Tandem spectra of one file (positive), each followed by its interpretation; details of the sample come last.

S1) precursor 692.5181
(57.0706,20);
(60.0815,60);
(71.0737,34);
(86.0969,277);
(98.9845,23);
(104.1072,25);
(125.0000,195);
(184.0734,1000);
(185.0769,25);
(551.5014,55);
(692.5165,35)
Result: Ion formula C37H75NO8P+; adduct and structure open. Class: Glycerophospholipids. RT = 3.9 min

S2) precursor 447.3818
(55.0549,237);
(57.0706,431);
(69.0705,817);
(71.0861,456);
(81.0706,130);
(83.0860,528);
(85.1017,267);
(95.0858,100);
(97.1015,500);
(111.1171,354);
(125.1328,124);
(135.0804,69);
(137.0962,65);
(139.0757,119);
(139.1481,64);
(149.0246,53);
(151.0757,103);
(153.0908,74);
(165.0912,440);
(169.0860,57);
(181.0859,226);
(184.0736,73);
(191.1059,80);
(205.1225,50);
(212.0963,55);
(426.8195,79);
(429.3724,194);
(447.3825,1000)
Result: Ion formula C29H51O3+; adduct and structure open. Class: Prenol lipids. RT = 3.9 min

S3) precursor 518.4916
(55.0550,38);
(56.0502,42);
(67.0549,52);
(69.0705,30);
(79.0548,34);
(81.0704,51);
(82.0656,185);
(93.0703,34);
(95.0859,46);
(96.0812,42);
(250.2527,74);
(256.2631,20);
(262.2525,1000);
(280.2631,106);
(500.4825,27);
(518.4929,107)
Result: Ion formula C34H64NO2+; adduct and structure open. RT = 3.9 min

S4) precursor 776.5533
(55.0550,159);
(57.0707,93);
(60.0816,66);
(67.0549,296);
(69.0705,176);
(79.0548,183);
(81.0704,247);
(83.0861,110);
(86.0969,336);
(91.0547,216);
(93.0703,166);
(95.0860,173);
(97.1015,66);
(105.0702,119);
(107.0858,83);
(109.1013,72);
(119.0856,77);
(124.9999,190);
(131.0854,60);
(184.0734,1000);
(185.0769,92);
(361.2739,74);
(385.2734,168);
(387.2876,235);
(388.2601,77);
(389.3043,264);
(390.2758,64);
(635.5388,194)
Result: Ion formula C45H79NO7P+; adduct and structure open. Class: Glycerophospholipids. RT = 3.8 min

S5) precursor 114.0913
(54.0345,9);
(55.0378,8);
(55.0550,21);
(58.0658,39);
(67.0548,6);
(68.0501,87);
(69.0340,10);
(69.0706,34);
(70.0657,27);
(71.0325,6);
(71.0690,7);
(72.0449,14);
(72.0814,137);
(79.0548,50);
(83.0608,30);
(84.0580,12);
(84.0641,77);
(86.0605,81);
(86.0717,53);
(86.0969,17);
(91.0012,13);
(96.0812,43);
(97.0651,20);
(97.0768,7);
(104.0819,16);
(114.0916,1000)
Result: Ion formula C6H12NO+; adduct and structure open. RT = 3.8 min

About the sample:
Organism or sample type: Golden Syrian hamster
Mass spectrometer: Q Exactive Plus
Study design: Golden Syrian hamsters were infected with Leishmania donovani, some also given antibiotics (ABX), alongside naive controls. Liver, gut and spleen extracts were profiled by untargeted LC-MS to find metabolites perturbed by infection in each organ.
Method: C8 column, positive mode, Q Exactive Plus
Treatment: antibiotics
Health: infected with Leishmania donovani
Material: gut
Title: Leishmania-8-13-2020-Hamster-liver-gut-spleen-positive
